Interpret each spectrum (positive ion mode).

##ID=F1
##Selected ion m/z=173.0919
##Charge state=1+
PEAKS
[68.050,32],[70.065,501] C4H8N+ loss of C3H5NO3,[84.081,19],[108.042,21],[114.055,402] C5H8NO2+ loss of C2H5NO
[116.070,999] C5H10NO2+ loss of C2H3NO,[117.074,34],[127.086,80] C6H11N2O+ loss of CH2O2,[128.107,40],[173.092,191] precursor
Assignment: Composition C7H13N2O3+; not identified further. Likely class: Carboxylic acids and derivatives. tR 20 s.

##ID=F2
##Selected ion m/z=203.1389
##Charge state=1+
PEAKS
[70.065,298] C4H8N+ loss of C5H11NO3,[71.061,139] C3H7N2+ loss of C6H12O3,[84.081,143] C5H10N+ loss of C4H9NO3,[85.028,133] C4H5O2+ loss of C5H14N2O,[88.087,160]
[100.076,999] C5H10NO+ loss of C4H9NO2,[116.070,248] C5H10NO2+ loss of C4H9NO,[126.091,112] C7H12NO+ loss of C2H7NO2,[140.107,100] C8H14NO+ loss of CH5NO2,[158.129,127]
Assignment: Composition C9H19N2O3+; not identified further. tR 21 s.

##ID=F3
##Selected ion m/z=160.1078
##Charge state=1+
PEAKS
[60.056,102],[60.081,89] C3H10N+ loss of C3H4N2O2,[86.060,93] C4H8NO+ loss of C2H6N2O,[96.081,112],[98.060,261] C5H8NO+ loss of CH6N2O
[100.076,440] C5H10NO+ loss of CH4N2O,[101.060,912] C5H9O2+ loss of CH5N3,[118.086,107] C5H12NO2+ loss of CH2N2,[142.086,458],[160.108,999] precursor
Assignment: C6H14N3O2+; most likely C6H13N3O2 as [M+H]+. No structure assigned. tR 22 s.
Chance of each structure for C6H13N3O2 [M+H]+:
- delta-guanidinovaleric acid, N=C(N)NCCCCC(=O)O (0.14)
- not listed (0.86)

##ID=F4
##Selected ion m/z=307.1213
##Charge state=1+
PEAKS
[93.070,86] C7H9+,[122.027,50] C3H8NO2S+ loss of C11H11N3,[122.071,469] C6H8N3+ loss of C8H11NO2S,[125.042,74] C7H9S+ loss of C7H10N4O2,[144.048,410] C6H10NOS+ loss of C8H9N3O
[164.082,999] C8H10N3O+ loss of C6H9NOS,[169.122,121] C10H17O2+ loss of C4H2N4S,[173.128,48],[175.022,90],[307.121,43] precursor
Assignment: C14H19N4O2S+; most likely C14H19N4O2S as [M]+. No structure assigned. Likely class: Diazines. tR 25 s.
Chance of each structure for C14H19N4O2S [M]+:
- CC(=O)Nc1nc(C)ncc1C[n+]1csc(CCO)c1C (in silico) (0.20)
- CC(=O)OCCc1sc[n+](Cc2cnc(C)nc2N)c1C (0.09)
- CC(=O)Nc1ccc(C[n+]2csc(CCO)c2C)c(N)n1 (0.03)
- not listed (0.68)

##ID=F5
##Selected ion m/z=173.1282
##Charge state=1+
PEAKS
[70.065,59] C4H8N+ loss of C4H9NO2,[72.045,51] C3H6NO+ loss of C5H11NO,[72.081,171] C4H10N+ loss of C4H7NO2,[86.096,72] C5H12N+ loss of C3H5NO2,[113.107,50] C6H13N2+ loss of C2H4O2
[114.055,57] C5H8NO2+ loss of C3H9N,[114.091,999] C6H12NO+ loss of C2H5NO,[116.070,96] C5H10NO2+ loss of C3H7N,[131.118,480] C6H15N2O+ loss of C2H2O,[173.128,98] precursor
Assignment: Composition C8H17N2O2+; not identified further. Likely class: Carboxylic acids and derivatives. tR 28 s.

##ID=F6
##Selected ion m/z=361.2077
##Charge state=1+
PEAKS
[70.065,128] C4H8N+,[84.044,167] C4H6NO+,[86.096,499] C5H12N+,[114.066,399] C4H8N3O+,[130.050,658] C5H8NO3+
[147.076,999] C5H11N2O3+,[169.036,107] C5H5N4O3+ loss of C10H24O3,[187.144,158] C9H19N2O2+ loss of C6H10N2O4,[201.123,159] C9H17N2O3+ loss of C6H12N2O3,[248.124,185] C9H18N3O5+ loss of C6H11NO
Assignment: C15H29N4O6+; most likely C15H28N4O6 as [M+H]+. No structure assigned. tR 28 s.
Chance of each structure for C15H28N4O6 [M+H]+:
- Ile-Thr-Gln, CCC(C)C(N)C(=O)NC(C(=O)NC(CCC(N)=O)C(=O)O)C(C)O (0.07)
- Leu-Thr-Gln, CC(C)CC(N)C(=O)NC(C(=O)NC(CCC(N)=O)C(=O)O)C(C)O (0.04)
- not listed (0.89)

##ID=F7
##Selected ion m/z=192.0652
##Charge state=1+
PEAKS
[94.065,290] C6H8N+ loss of C4H2O3,[99.008,141] C4H3O3+ loss of C6H7N,[104.049,156] C7H6N+ loss of C3H4O3,[118.086,233],[132.044,163] C8H6NO+ loss of C2H4O2
[146.060,999] C9H8NO+ loss of CH2O2,[146.096,87],[150.055,244] C8H8NO2+ loss of C2H2O,[174.055,388] C10H8NO2+ loss of H2O,[192.062,85]
Assignment: C10H10NO3+; most likely C10H9NO3 as [M+H]+. No structure assigned. tR 31 s.

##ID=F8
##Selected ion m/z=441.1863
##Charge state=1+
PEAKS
[120.081,561] C8H10N+,[132.065,646] C5H10NO3+,[166.086,166] C9H12NO2+,[198.091,283] C13H12NO+,[246.112,144] C14H16NO3+ loss of C6H13NO6
[264.122,614] C14H18NO4+ loss of C6H11NO5,[279.133,253] C14H19N2O4+ loss of C6H10O5,[357.144,946] C19H21N2O5+ loss of CH8O4,[405.165,999] C20H25N2O7+ loss of 2 H2O,[423.176,206] C20H27N2O8+ loss of H2O
Assignment: C20H29N2O9+; most likely C20H28N2O9 as [M+H]+. No structure assigned. Likely class: Carboxylic acids and derivatives. tR 31 s.
Chance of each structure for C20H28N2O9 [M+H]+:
- O=C(CNC(Cc1ccccc1)C(=O)N1CC(O)CC1C(=O)O)C(O)C(O)C(O)CO (in silico) (0.19)
- not listed (0.81)

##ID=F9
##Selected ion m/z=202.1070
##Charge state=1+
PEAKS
[70.065,485] C4H8N+ loss of C5H8O4,[86.096,500] C5H12N+ loss of C4H4O4,[100.076,916] C5H10NO+ loss of C4H6O3,[116.070,460] C5H10NO2+ loss of C4H6O2,[119.016,383]
[124.076,464] C7H10NO+ loss of C2H6O3,[132.969,435],[142.086,476] C7H12NO2+ loss of C2H4O2,[184.097,947] C9H14NO3+ loss of H2O,[202.107,999] precursor
Assignment: Composition C9H16NO4+; not identified further. tR 32 s.

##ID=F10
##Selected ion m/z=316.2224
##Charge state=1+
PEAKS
[84.081,62] C5H10N+,[100.076,999] C5H10NO+,[102.055,65] C4H8NO2+,[114.066,46] C4H8N3O+,[144.102,132] C7H14NO2+ loss of C8H16N2O2
[153.055,92] C8H9O3+ loss of C7H21N3O,[171.149,81] C9H19N2O+ loss of C6H11NO3,[195.065,67],[200.128,171] C10H18NO3+ loss of C5H12N2O,[316.222,792] precursor
Assignment: C15H30N3O4+; most likely C15H29N3O4 as [M+H]+. No structure assigned. tR 33 s.

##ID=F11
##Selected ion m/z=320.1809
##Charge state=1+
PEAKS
[74.060,204] C3H8NO+,[85.028,204] C4H5O2+,[86.096,503] C5H12N+,[95.085,151] C7H11+,[101.071,242] C4H9N2O+
[116.070,161] C5H10NO2+,[161.092,137] C6H13N2O3+ loss of C7H13NO3,[173.128,378] C8H17N2O2+ loss of C5H9NO4,[187.144,999] C9H19N2O2+ loss of C4H7NO4,[215.139,161] C10H19N2O3+ loss of C3H7NO3
Assignment: C13H26N3O6+; most likely C13H25N3O6 as [M+H]+. No structure assigned. tR 34 s.

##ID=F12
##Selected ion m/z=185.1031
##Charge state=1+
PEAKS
[98.060,79] C5H8NO+ loss of C2H5N3O,[102.091,434] C5H12NO+ loss of C2HN3O,[124.076,83],[125.023,198],[125.107,138]
[126.091,610],[148.039,111],[166.050,345],[170.080,999] C6H10N4O2+•,[185.103,792] precursor
Assignment: Composition C7H13N4O2+; not identified further. May be an in-source fragment. tR 35 s.

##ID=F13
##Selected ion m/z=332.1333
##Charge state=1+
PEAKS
[69.034,111] C4H5O+,[85.028,999] C4H5O2+,[97.028,246] C5H5O2+,[107.049,283] C7H7O+,[114.066,162]
[127.039,318] C6H7O3+,[145.049,428] C6H9O4+ loss of C8H13NO4,[147.076,93],[153.054,181] C8H9O3+ loss of C6H13NO5,[180.087,115] C6H14NO5+ loss of C8H8O3
Assignment: Composition C14H22NO8+; not identified further. tR 35 s.

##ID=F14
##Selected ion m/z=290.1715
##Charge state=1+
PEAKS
[85.028,410] C4H5O2+,[86.096,603] C5H12N+,[101.071,280] C4H9N2O+ loss of C8H15NO4,[129.054,159] C6H9O3+ loss of C6H15N3O2,[131.081,482] C5H11N2O2+ loss of C7H13NO3
[132.102,208] C6H14NO2+ loss of C6H10N2O3,[159.076,247] C6H11N2O3+ loss of C6H13NO2,[187.144,999] C9H19N2O2+ loss of C3H5NO3,[212.128,417] C11H18NO3+ loss of CH6N2O2,[230.139,167] C11H20NO4+ loss of CH4N2O
Assignment: C12H24N3O5+; most likely C12H23N3O5 as [M+H]+. No structure assigned. tR 42 s.

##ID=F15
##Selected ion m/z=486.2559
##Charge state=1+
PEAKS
[84.044,111] C4H6NO+,[84.081,464] C5H10N+,[86.096,48] C5H12N+,[129.102,999] C6H13N2O+,[175.122,46] C11H15N2+
[187.144,53] C9H19N2O2+,[246.180,56] C11H24N3O3+,[311.117,44],[387.187,54] C16H27N4O7+ loss of C5H9NO,[486.255,253] precursor
Assignment: Composition C21H36N5O8+; not identified further. tR 43 s.

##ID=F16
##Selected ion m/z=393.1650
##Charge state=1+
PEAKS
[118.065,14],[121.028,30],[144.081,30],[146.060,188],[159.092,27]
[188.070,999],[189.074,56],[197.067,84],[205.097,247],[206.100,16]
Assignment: Unassigned. tR 49 s.

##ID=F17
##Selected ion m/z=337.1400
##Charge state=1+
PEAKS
[120.081,569] C8H10N+,[127.075,717] C7H11O2+,[130.065,220] C9H8N+,[146.060,303] C9H8NO+ loss of C7H13NO5,[162.055,999] C9H8NO2+ loss of C7H13NO4
[169.133,227] C9H17N2O+ loss of C7H4O5,[188.071,656] C11H10NO2+ loss of C5H11NO4,[229.097,514] C13H13N2O2+ loss of C3H8O4,[235.108,407] C12H15N2O3+ loss of C4H6O3,[302.100,291]
Assignment: C16H21N2O6+; most likely C16H20N2O6 as [M+H]+. No structure assigned. tR 52 s.

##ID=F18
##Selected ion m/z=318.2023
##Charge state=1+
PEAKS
[72.081,354] C4H10N+,[86.096,999] C5H12N+,[114.066,644] C4H8N3O+,[132.102,230] C6H14NO2+ loss of C8H14N2O3,[159.076,569] C6H11N2O3+ loss of C8H17NO2
[173.128,323] C8H17N2O2+ loss of C6H11NO3,[187.071,215] C7H11N2O4+ loss of C7H17NO,[188.071,205],[201.123,323] C9H17N2O3+ loss of C5H11NO2,[205.118,275] C8H17N2O4+ loss of C6H11NO
Assignment: C14H28N3O5+; most likely C14H27N3O5 as [M+H]+. No structure assigned. tR 56 s.
Chance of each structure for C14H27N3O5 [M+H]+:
- Ile-Ser-Val, CCC(C)C(N)C(=O)NC(CO)C(=O)NC(C(=O)O)C(C)C (0.07)
- Leu-Ser-Val, CC(C)CC(N)C(=O)NC(CO)C(=O)NC(C(=O)O)C(C)C (0.06)
- Ser-Val-Ile, CCC(C)C(NC(=O)C(NC(=O)C(N)CO)C(C)C)C(=O)O (0.03)
- not listed (0.84)

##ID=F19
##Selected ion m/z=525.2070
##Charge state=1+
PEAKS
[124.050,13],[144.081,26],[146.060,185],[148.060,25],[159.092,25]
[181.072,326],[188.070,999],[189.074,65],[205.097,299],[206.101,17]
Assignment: Unassigned. tR 56 s.

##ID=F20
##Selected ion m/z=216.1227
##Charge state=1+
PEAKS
[68.050,721] C4H6N+ loss of C6H12O4,[72.081,999] C4H10N+ loss of C6H8O4,[101.023,391] C4H5O3+ loss of C6H13NO,[118.086,215] C5H12NO2+ loss of C5H6O2,[154.086,583] C8H12NO2+ loss of C2H6O2
[154.122,704] C9H16NO+ loss of CH2O3,[172.097,330] C8H14NO3+ loss of C2H4O,[172.133,677] C9H18NO2+ loss of CO2,[176.070,352],[200.128,291]
Assignment: C10H18NO4+; most likely C10H17NO4 as [M+H]+. No structure assigned. tR 59 s.

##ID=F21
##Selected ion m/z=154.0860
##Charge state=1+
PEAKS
[81.070,378] C6H9+ loss of C2H3NO2,[93.070,227] C7H9+ loss of CH3NO2,[109.065,326] C7H9O+ loss of CH3NO,[110.060,188] C6H8NO+ loss of C2H4O,[111.044,279] C6H7O2+ loss of C2H5N
[126.055,216] C6H8NO2+ loss of C2H4,[126.091,239] C7H12NO+ loss of CO,[136.039,230],[136.075,230] C8H10NO+ loss of H2O,[154.086,999] precursor
Assignment: Tentative composition C8H12NO2+. tR 59 s.

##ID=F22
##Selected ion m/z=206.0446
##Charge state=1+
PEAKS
[118.065,59] C8H8N+ loss of C2O4,[129.054,51],[144.081,74],[146.060,470],[147.063,79]
[147.091,49],[178.050,999] C9H8NO3+ loss of CO,[188.070,534],[189.074,113],[206.045,873] precursor
Assignment: Composition C10H8NO4+; not identified further. Likely class: Quinolines and derivatives. May be an in-source fragment. tR 63 s.

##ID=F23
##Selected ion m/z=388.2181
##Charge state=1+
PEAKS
[72.081,424] C4H10N+,[83.060,352] C4H7N2+,[84.044,999] C4H6NO+,[86.096,699] C5H12N+,[128.070,406] C6H10NO2+
[128.082,524] C5H10N3O+,[129.066,962] C5H9N2O2+,[211.119,426] C9H15N4O2+ loss of C7H15NO4,[240.098,832] C10H14N3O4+ loss of C6H16N2O2,[370.209,608] C16H28N5O5+ loss of H2O
Assignment: C16H30N5O6+; most likely C16H29N5O6 as [M+H]+. No structure assigned. tR 64 s.
Chance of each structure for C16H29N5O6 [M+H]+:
- Gln-Gln-Leu, CC(C)CC(NC(=O)C(CCC(N)=O)NC(=O)C(N)CCC(N)=O)C(=O)O (0.28)
- Gln-Gln-Ile, CCC(C)C(NC(=O)C(CCC(N)=O)NC(=O)C(N)CCC(N)=O)C(=O)O (0.15)
- not listed (0.57)

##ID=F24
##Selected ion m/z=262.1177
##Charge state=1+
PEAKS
[84.044,200] C4H6NO+ loss of C9H10N2O2,[86.096,494] C5H12N+ loss of C8H4N2O3,[91.054,220] C7H7+ loss of C6H9N3O3,[130.065,255] C9H8N+ loss of C4H8N2O3,[132.102,207]
[162.022,171],[175.086,352] C10H11N2O+ loss of C3H5NO2,[197.128,300],[203.081,826] C11H11N2O2+ loss of C2H5NO,[245.092,999] C13H13N2O3+ loss of NH3
Assignment: Composition C13H16N3O3+; not identified further. tR 66 s.

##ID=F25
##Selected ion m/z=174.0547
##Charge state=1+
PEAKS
[61.040,39],[81.070,94],[109.065,140],[111.044,46],[127.075,61]
[137.060,141],[146.060,999] C9H8NO+ loss of CO,[147.063,54],[156.102,44],[174.055,547] precursor
Assignment: C10H8NO2+; most likely C10H7NO2 as [M+H]+. No structure assigned. tR 69 s.
Chance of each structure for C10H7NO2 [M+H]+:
- 2-quinolinecarboxylic acid, O=C(O)c1ccc2ccccc2n1 (0.25)
- not listed (0.75)

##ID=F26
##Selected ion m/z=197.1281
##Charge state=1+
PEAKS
[70.065,62] C4H8N+ loss of C6H9NO2,[84.081,300] C5H10N+ loss of C5H7NO2,[121.028,43],[130.086,132] C6H12NO2+ loss of C4H5N,[134.096,999] C9H12N+ loss of CH5NO2
[135.100,47],[137.060,47] C8H9O2+ loss of C2H8N2,[140.070,74] C7H10NO2+ loss of C3H7N,[152.082,29],[197.128,306] precursor
Assignment: Composition C10H17N2O2+; not identified further. Likely class: Carboxylic acids and derivatives. tR 77 s.

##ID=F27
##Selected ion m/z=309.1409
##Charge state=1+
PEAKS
[123.053,64] C4H8N2NaO+ loss of C9H14O4,[134.060,21],[151.048,73] C5H8N2NaO2+ loss of C8H14O3,[152.032,102] C5H7NNaO3+ loss of C8H15NO2,[162.089,25]
[169.058,75] C5H10N2NaO3+ loss of C8H12O2,[181.083,67],[264.120,67] C12H19NNaO4+ loss of CH3NO,[292.115,213] C13H19NNaO5+ loss of NH3,[309.141,999] precursor
Assignment: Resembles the [M+Na]+ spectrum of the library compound (CCCC(=O)NC(CCC(N)=O)C(=O)O, m/z 239.1002); the precursor differs by +C4H6O. 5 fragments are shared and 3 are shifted. Formula C13H22N2O5, [M+Na]+. Treat the relationship as a lead only. tR 77 s.

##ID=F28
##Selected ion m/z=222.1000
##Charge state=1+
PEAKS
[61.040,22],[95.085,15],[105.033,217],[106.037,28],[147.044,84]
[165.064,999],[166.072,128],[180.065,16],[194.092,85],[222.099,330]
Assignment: Unknown. tR 78 s.

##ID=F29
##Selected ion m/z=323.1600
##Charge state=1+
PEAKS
[85.028,218] C4H5O2+,[120.081,244] C8H10N+,[121.028,593] C7H5O2+,[144.081,999] C10H10N+ loss of C6H13NO5,[166.086,210] C9H12NO2+ loss of C7H11NO3
[167.070,559] C9H11O3+ loss of C7H12N2O2,[185.107,324] C12H13N2+ loss of C4H10O5,[209.080,232] C11H13O4+ loss of C5H10N2O,[227.091,257] C11H15O5+ loss of C5H8N2,[305.148,207]
Assignment: C16H23N2O5+; most likely C16H22N2O5 as [M+H]+. No structure assigned. tR 80 s.
Chance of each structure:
- 2-(hydroxymethyl)-6-(naphthalen-1-ylamino)oxane-3,4,5-triol, OCC1OC(Nc2cccc3ccccc23)C(O)C(O)C1O as [M+NH4]+ (0.10)
- NCCc1cn(C2OC(CO)C(O)C(O)C2O)c2ccccc12 as [M+H]+ (0.04)
- not listed (0.86)

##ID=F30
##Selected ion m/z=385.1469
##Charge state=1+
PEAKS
[105.033,31],[114.066,128],[128.070,47],[145.101,31],[146.060,31]
[199.021,51] C6H8NaO6+ loss of C10H18O3,[209.044,51] C10H9O5+ loss of C6H17NaO4,[209.115,999] C10H18NaO3+ loss of C6H8O6,[210.118,29],[385.147,368] precursor
Assignment: C16H26NaO9+; most likely C16H26O9 as [M+Na]+. No structure assigned. tR 81 s.

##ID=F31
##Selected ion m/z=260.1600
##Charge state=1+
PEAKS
[61.040,94],[70.065,120] C4H8N+ loss of C7H14N2O4,[86.096,999] C5H12N+ loss of C6H10N2O4,[101.071,809] C4H9N2O+ loss of C7H13NO3,[102.055,107] C4H8NO2+ loss of C7H14N2O2
[129.066,372] C5H9N2O2+ loss of C6H13NO2,[132.102,648] C6H14NO2+ loss of C5H8N2O2,[136.076,140] C8H10NO+ loss of C3H12N2O3,[202.017,96],[215.139,85] C10H19N2O3+ loss of CH3NO
Assignment: C11H22N3O4+; most likely C11H21N3O4 as [M+H]+. No structure assigned. Likely class: Carboxylic acids and derivatives. tR 82 s.

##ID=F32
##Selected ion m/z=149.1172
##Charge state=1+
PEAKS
[57.034,46] C3H5O+ loss of C4H12O2,[59.050,683] C3H7O+ loss of C4H10O2,[73.065,999] C4H9O+ loss of C3H8O2,[84.044,27],[86.060,151]
[91.054,27],[93.070,28],[105.033,65],[126.055,28],[131.085,45]
Assignment: C7H17O3+; most likely C7H16O3 as [M+H]+. No structure assigned. Likely class: Organooxygen compounds. tR 84 s.

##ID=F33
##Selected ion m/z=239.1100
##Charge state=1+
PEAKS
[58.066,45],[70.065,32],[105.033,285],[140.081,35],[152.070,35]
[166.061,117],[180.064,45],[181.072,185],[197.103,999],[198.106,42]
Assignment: No confident match or formula. tR 88 s.

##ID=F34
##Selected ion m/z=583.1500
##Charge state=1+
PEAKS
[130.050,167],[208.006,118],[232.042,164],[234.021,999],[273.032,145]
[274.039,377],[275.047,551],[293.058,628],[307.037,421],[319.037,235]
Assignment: Not annotated. tR 93 s.

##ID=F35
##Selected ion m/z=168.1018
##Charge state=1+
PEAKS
[79.054,497] C6H7+ loss of C3H7NO2,[93.070,649] C7H9+ loss of C2H5NO2,[100.075,491] C5H10NO+ loss of C4H4O,[107.085,969] C8H11+ loss of CH3NO2,[109.065,542] C7H9O+ loss of C2H5NO
[114.066,901],[124.050,528],[126.055,532] C6H8NO2+ loss of C3H6,[140.107,551] C8H14NO+ loss of CO,[168.101,999] precursor
Assignment: Composition C9H14NO2+; not identified further. May be an in-source fragment. tR 105 s.

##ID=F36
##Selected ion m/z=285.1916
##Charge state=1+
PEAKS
[70.065,805] C4H8N+,[93.070,187] C7H9+ loss of C6H16N4O3,[100.112,298] C6H14N+ loss of C7H11N3O3,[116.071,447] C5H10NO2+ loss of C8H15N3O,[121.065,544] C8H9O+ loss of C5H16N4O2
[130.050,251] C5H8NO3+ loss of C8H17N3,[154.122,264] C9H16NO+ loss of C4H9N3O2,[170.129,724] C8H16N3O+ loss of C5H9NO2,[222.160,292] C12H20N3O+ loss of CH5NO2,[285.191,999] precursor
Assignment: C13H25N4O3+; most likely C13H24N4O3 as [M+H]+. No structure assigned. Likely class: Carboxylic acids and derivatives. tR 110 s.

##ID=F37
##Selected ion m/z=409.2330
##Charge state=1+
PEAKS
[61.040,119],[100.076,999] C5H10NO+,[101.079,30],[163.075,37],[169.133,674] C9H17N2O+
[170.137,35],[292.155,31],[391.223,282] C21H31N2O5+ loss of H2O,[392.226,36],[409.233,232] precursor
Assignment: Ion C21H33N2O6+; neutral C21H32N2O6, RDBE 7; structure open. tR 113 s.

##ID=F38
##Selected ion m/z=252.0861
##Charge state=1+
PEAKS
[88.039,37],[91.054,80] C7H7+ loss of C5H7NO5,[117.033,43] C8H5O+ loss of C4H9NO4,[123.080,41] C8H11O+ loss of C4H3NO4,[134.045,70] C4H8NO4+ loss of C8H6O
[145.028,363] C9H5O2+ loss of C3H9NO3,[151.075,51] C9H11O2+ loss of C3H3NO3,[177.054,999] C10H9O3+ loss of C2H5NO2,[178.058,49],[217.107,31]
Assignment: Composition C12H14NO5+; not identified further. tR 113 s.

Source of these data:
Source: Homo sapiens
Instrument: Q Exactive
Preparation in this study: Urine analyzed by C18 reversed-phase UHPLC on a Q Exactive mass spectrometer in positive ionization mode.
Clinical group: type 1 diabetes
Method: C18 RP-UHPLC positive mode, Q Exactive
Material: urine
Project: SEED Grants - - Urine
Tags: GNPS, Urine, SEED Grants, Metabolomics
